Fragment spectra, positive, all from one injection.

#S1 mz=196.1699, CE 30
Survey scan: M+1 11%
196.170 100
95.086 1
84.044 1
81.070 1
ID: Ion formula C12H22NO+; adduct and structure open. (p = 1.00). Retention time: 10.3 min.
Assigned peaks: m/z 81.070 C6H9+ | m/z 84.044 C4H6NO+ | m/z 95.086 C7H11+ | m/z 196.170 C12H22NO+ (precursor)

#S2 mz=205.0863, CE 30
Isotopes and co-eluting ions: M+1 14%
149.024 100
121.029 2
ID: Ion formula C12H13O3+; adduct and structure open. (p = 0.96). Retention time: 10.2 min.
Structure candidates, most likely first: 4-acetyl-2-prop-2-enoxybenzaldehyde, C=CCOc1cc(C(C)=O)ccc1C=O as [M+H]+: 0.07 | Monobutyl phthalate, CCCCOC(=O)c1ccccc1C(=O)O as [M+H-H2O]+: 0.03 | 5'-methylspiro[2-benzofuran-3,2'-oxolane]-1-one, CC1CCC2(OC(=O)c3ccccc32)O1 as [M+H]+: 0.03 | not listed: 0.87
Assigned peaks: m/z 149.024 C8H5O3+ loss of C4H8

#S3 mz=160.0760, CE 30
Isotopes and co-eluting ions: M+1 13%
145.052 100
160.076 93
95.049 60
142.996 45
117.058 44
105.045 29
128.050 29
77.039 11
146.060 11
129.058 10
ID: Ion formula C10H10NO+; adduct and structure open. (p = 0.99). Retention time: 10.2 min.
Assigned peaks: m/z 77.039 C6H5+ loss of C4H5NO | m/z 95.049 C6H7O+ loss of C4H3N | m/z 117.058 C8H7N+• | m/z 128.050 C9H6N+ loss of CH4O | m/z 145.052 C9H7NO+• | m/z 146.060 C9H8NO+ loss of CH2 | m/z 160.076 C10H10NO+ (precursor)

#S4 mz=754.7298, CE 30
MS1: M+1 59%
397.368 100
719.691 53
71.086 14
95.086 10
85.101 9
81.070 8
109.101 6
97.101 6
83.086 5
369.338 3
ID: diacylglycerol; DG 22:0_22:0; C47H92O5; [M+NH4]+. Branching and the place of the chain on the backbone are not determined. Retention time: 10.2 min.
Assigned peaks: m/z 71.086 C5H11+ | m/z 81.070 C6H9+ | m/z 83.086 C6H11+ | m/z 85.101 C6H13+ | m/z 95.086 C7H11+ | m/z 97.101 C7H13+ | m/z 109.101 C8H13+ | m/z 397.368 C25H49O3+ | m/z 719.691 C47H91O4+ loss of H2O + NH3

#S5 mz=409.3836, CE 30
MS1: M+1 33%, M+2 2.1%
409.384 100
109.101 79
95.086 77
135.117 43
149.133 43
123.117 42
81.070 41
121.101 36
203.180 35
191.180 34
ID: Ion formula C30H49+; adduct and structure open. (p = 1.00). Retention time: 10.3 min.
Assigned peaks: m/z 81.070 C6H9+ | m/z 95.086 C7H11+ | m/z 109.101 C8H13+ | m/z 121.101 C9H13+ | m/z 123.117 C9H15+ | m/z 135.117 C10H15+ | m/z 149.133 C11H17+ | m/z 191.180 C14H23+ | m/z 203.180 C15H23+ | m/z 409.384 C30H49+ (precursor)

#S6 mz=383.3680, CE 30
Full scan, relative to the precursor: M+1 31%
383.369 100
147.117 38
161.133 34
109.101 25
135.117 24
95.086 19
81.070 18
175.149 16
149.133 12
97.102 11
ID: Ion formula C28H47+; adduct and structure open. Likely class: Steroids and steroid derivatives. (p = 1.00). Retention time: 10.2 min.
Structure candidates, most likely first: Campesterol, CC(C)C(C)CCC(C)C1CCC2C3CC=C4CC(O)CCC4(C)C3CCC12C as [M+H-H2O]+: 0.26 | 6alpha-hydroxycampestanol, CC(C)C(C)CCC(C)C1CCC2C3CC(O)C4CC(O)CCC4(C)C3CCC12C as [M+H-2H2O]+: 0.04 | not listed: 0.70
Assigned peaks: m/z 81.070 C6H9+ | m/z 95.086 C7H11+ | m/z 97.102 C7H13+ | m/z 109.101 C8H13+ | m/z 135.117 C10H15+ | m/z 147.117 C11H15+ | m/z 149.133 C11H17+ | m/z 161.133 C12H17+ | m/z 175.149 C13H19+ | m/z 383.369 C28H47+ (precursor)

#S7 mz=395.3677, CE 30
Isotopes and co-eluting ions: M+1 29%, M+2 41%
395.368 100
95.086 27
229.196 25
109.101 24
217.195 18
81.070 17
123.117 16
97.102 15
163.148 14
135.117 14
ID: Ion formula C29H47+; adduct and structure open. Likely class: Steroids and steroid derivatives. Possibly formed in the source. (p = 0.99). Retention time: 10.2 min.
Assigned peaks: m/z 81.070 C6H9+ | m/z 95.086 C7H11+ | m/z 97.102 C7H13+ | m/z 109.101 C8H13+ | m/z 123.117 C9H15+ | m/z 135.117 C10H15+ | m/z 163.148 C12H19+ | m/z 217.195 C16H25+ | m/z 229.196 C17H25+ | m/z 395.368 C29H47+ (precursor)

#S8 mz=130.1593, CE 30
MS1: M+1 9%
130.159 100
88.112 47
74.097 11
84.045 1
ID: Ion formula C8H20N+; adduct and structure open. Likely class: Organonitrogen compounds. (p = 1.00). Retention time: 10.2 min.
Assigned peaks: m/z 74.097 C4H12N+ loss of C4H8 | m/z 88.112 C5H14N+ loss of C3H6 | m/z 130.159 C8H20N+ (precursor)

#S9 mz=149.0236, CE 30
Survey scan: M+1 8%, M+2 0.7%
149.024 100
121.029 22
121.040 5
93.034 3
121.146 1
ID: Ion formula C8H5O3+; adduct and structure open. (p = 1.00). Retention time: 10.3 min.
Assigned peaks: m/z 93.034 C6H5O+ loss of C2O2 | m/z 121.029 C7H5O2+ loss of CO | m/z 149.024 C8H5O3+ (precursor)

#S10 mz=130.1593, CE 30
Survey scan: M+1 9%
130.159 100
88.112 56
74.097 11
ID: Ion formula C8H20N+; adduct and structure open. (p = 1.00). Retention time: 10.3 min.
Assigned peaks: m/z 74.097 C4H12N+ loss of C4H8 | m/z 88.112 C5H14N+ loss of C3H6 | m/z 130.159 C8H20N+ (precursor)

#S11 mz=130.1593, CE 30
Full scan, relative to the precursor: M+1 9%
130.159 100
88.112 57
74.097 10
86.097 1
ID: Ion formula C8H20N+; adduct and structure open. Likely class: Organonitrogen compounds. (p = 1.00). Retention time: 10.3 min.
Assigned peaks: m/z 74.097 C4H12N+ loss of C4H8 | m/z 88.112 C5H14N+ loss of C3H6 | m/z 130.159 C8H20N+ (precursor)

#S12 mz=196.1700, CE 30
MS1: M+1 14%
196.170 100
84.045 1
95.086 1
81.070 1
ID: Ion formula C12H22NO+; adduct and structure open. (p = 1.00). Retention time: 10.1 min.
Assigned peaks: m/z 81.070 C6H9+ | m/z 84.045 C4H6NO+ | m/z 95.086 C7H11+ | m/z 196.170 C12H22NO+ (precursor)

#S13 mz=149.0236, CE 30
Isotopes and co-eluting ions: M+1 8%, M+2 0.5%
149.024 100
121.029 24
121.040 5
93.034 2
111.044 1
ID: Ion formula C8H5O3+; adduct and structure open. (p = 1.00). Retention time: 10.2 min.
Assigned peaks: m/z 93.034 C6H5O+ loss of C2O2 | m/z 121.029 C7H5O2+ loss of CO | m/z 149.024 C8H5O3+ (precursor)

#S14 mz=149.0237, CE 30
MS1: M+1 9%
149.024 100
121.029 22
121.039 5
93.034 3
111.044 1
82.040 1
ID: Ion formula C8H5O3+; adduct and structure open. (p = 1.00). Retention time: 10.2 min.
Assigned peaks: m/z 93.034 C6H5O+ loss of C2O2 | m/z 121.029 C7H5O2+ loss of CO | m/z 149.024 C8H5O3+ (precursor)

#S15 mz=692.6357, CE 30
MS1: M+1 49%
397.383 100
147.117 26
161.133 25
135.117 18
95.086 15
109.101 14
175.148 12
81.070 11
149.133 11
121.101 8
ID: Ion C47H82NO2+, likely [M+NH4]+ of C47H78O2; structure open. Likely class: Steroids and steroid derivatives. (p = 0.99). Retention time: 10.3 min.
Structure candidates for C47H78O2 [M+NH4]+, most likely first: CCCCCC=CCC=CCC=CCCCCC(=O)OC1CCC2(C)C(=CCC3C2CCC2(C)C(C(C)CCC(CC)C(C)C)CCC32)C1: 0.48 | not listed: 0.52
Assigned peaks: m/z 81.070 C6H9+ | m/z 95.086 C7H11+ | m/z 109.101 C8H13+ | m/z 121.101 C9H13+ | m/z 135.117 C10H15+ | m/z 147.117 C11H15+ | m/z 149.133 C11H17+ | m/z 161.133 C12H17+ | m/z 175.148 C13H19+ | m/z 397.383 C29H49+

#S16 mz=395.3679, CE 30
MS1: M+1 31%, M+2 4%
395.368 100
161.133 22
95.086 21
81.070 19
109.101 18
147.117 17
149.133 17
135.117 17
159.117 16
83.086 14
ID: Ion formula C29H47+; adduct and structure open. Likely class: Steroids and steroid derivatives. (p = 0.99). Retention time: 10.3 min.
Assigned peaks: m/z 81.070 C6H9+ | m/z 83.086 C6H11+ | m/z 95.086 C7H11+ | m/z 109.101 C8H13+ | m/z 135.117 C10H15+ | m/z 147.117 C11H15+ | m/z 149.133 C11H17+ | m/z 159.117 C12H15+ | m/z 161.133 C12H17+ | m/z 395.368 C29H47+ (precursor)

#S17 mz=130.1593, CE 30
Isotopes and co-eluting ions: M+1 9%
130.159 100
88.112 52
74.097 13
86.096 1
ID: Ion formula C8H20N+; adduct and structure open. Likely class: Organonitrogen compounds. (p = 1.00). Retention time: 10.2 min.
Assigned peaks: m/z 74.097 C4H12N+ loss of C4H8 | m/z 88.112 C5H14N+ loss of C3H6 | m/z 130.159 C8H20N+ (precursor)

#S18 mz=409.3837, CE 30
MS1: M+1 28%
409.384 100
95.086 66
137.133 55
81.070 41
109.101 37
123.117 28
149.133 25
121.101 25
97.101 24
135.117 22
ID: Ion formula C30H49+; adduct and structure open. (p = 1.00). Retention time: 10.2 min.
Assigned peaks: m/z 81.070 C6H9+ | m/z 95.086 C7H11+ | m/z 97.101 C7H13+ | m/z 109.101 C8H13+ | m/z 121.101 C9H13+ | m/z 123.117 C9H15+ | m/z 135.117 C10H15+ | m/z 137.133 C10H17+ | m/z 149.133 C11H17+ | m/z 409.384 C30H49+ (precursor)

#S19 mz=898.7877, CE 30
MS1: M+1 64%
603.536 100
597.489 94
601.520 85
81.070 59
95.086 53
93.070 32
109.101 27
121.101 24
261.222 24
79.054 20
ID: triacylglycerol; TG 54:5; C57H100O6; [M+NH4]+. Retention time: 10.2 min.
Assigned peaks: m/z 79.054 C6H7+ | m/z 81.070 C6H9+ | m/z 93.070 C7H9+ | m/z 95.086 C7H11+ | m/z 109.101 C8H13+ | m/z 121.101 C9H13+ | m/z 261.222 C18H29O+ | m/z 597.489 C39H65O4+ | m/z 601.520 C39H69O4+ | m/z 603.536 C39H71O4+

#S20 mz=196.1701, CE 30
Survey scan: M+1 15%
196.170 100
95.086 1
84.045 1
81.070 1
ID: Ion formula C12H22NO+; adduct and structure open. (p = 1.00). Retention time: 10.2 min.
Assigned peaks: m/z 81.070 C6H9+ | m/z 84.045 C4H6NO+ | m/z 95.086 C7H11+ | m/z 196.170 C12H22NO+ (precursor)

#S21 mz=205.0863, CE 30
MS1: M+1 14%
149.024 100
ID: Ion formula C12H13O3+; adduct and structure open. (p = 0.96). Retention time: 10.3 min.
Structure candidates, most likely first: 4-acetyl-2-prop-2-enoxybenzaldehyde, C=CCOc1cc(C(C)=O)ccc1C=O as [M+H]+: 0.07 | Monobutyl phthalate, CCCCOC(=O)c1ccccc1C(=O)O as [M+H-H2O]+: 0.04 | 5'-methylspiro[2-benzofuran-3,2'-oxolane]-1-one, CC1CCC2(OC(=O)c3ccccc32)O1 as [M+H]+: 0.03 | not listed: 0.86
Assigned peaks: m/z 149.024 C8H5O3+ loss of C4H8

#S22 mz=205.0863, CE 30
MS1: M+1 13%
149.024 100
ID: Ion formula C12H13O3+; adduct and structure open. (p = 0.96). Retention time: 10.3 min.
Assigned peaks: m/z 149.024 C8H5O3+ loss of C4H8

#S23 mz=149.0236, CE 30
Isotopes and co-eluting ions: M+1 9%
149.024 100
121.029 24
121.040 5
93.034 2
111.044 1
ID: Ion formula C8H5O3+; adduct and structure open. (p = 1.00). Retention time: 10.3 min.
Assigned peaks: m/z 93.034 C6H5O+ loss of C2O2 | m/z 121.029 C7H5O2+ loss of CO | m/z 149.024 C8H5O3+ (precursor)

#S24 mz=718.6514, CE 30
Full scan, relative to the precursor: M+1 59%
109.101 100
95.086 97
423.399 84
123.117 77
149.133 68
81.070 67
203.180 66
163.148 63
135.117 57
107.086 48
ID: Ion C49H84NO2+, likely [M+NH4]+ of C49H80O2; structure open. (p = 0.96). Retention time: 10.2 min.
Structure candidates for C49H80O2 [M+NH4]+, most likely first: C=C(CCC(C)C1CCC2(C)C3CCC4C(C)(C)C(OC(=O)CCCCCCCC=CCC=CCC=CCC)CCC45CC35CCC12C)C(C)C (in silico): 0.18 | CCC=CCC=CCC=CCCCCCCCC(=O)OC1CCC2(C)C3=C(CCC2C1C)C1(C)CCC(C(C)CCC(CC)=C(C)C)C1(C)CC3: 0.03 | not listed: 0.79
Assigned peaks: m/z 81.070 C6H9+ | m/z 95.086 C7H11+ | m/z 107.086 C8H11+ | m/z 109.101 C8H13+ | m/z 123.117 C9H15+ | m/z 135.117 C10H15+ | m/z 149.133 C11H17+ | m/z 163.148 C12H19+ | m/z 203.180 C15H23+ | m/z 423.399 C31H51+

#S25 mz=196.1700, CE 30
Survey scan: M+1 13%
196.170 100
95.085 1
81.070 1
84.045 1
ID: Ion formula C12H22NO+; adduct and structure open. (p = 1.00). Retention time: 10.2 min.
Assigned peaks: m/z 81.070 C6H9+ | m/z 84.045 C4H6NO+ | m/z 95.085 C7H11+ | m/z 196.170 C12H22NO+ (precursor)

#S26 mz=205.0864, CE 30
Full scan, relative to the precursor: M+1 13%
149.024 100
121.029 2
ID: Ion formula C12H13O3+; adduct and structure open. (p = 0.96). Retention time: 10.1 min.
Assigned peaks: m/z 149.024 C8H5O3+ loss of C4H8

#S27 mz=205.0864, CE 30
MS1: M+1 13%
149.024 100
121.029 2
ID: Ion formula C12H13O3+; adduct and structure open. (p = 0.95). Retention time: 10.2 min.
Assigned peaks: m/z 149.024 C8H5O3+ loss of C4H8

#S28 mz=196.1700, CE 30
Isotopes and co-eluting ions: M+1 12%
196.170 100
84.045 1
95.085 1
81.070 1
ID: Ion formula C12H22NO+; adduct and structure open. (p = 1.00). Retention time: 10.3 min.
Assigned peaks: m/z 81.070 C6H9+ | m/z 84.045 C4H6NO+ | m/z 95.085 C7H11+ | m/z 196.170 C12H22NO+ (precursor)

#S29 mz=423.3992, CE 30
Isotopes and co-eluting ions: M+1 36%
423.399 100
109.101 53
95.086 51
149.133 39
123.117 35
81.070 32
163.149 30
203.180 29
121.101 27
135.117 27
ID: Ion formula C31H51+; adduct and structure open. Possibly formed in the source. (p = 0.92). Retention time: 10.2 min.
Assigned peaks: m/z 81.070 C6H9+ | m/z 95.086 C7H11+ | m/z 109.101 C8H13+ | m/z 121.101 C9H13+ | m/z 123.117 C9H15+ | m/z 135.117 C10H15+ | m/z 149.133 C11H17+ | m/z 163.149 C12H19+ | m/z 203.180 C15H23+ | m/z 423.399 C31H51+ (precursor)

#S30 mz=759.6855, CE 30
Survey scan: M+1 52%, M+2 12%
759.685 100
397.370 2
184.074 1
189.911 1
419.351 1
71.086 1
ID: Unknown. Retention time: 10.2 min.

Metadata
Source: Arabidopsis thaliana
Acquired on: Thermo Q Exactive HF hybrid Orbitrap
Method: lipidomics, CSH C18, positive mode
Material: plant tissue
Data set: Arabidopsis Nit1 knockout metabolomics
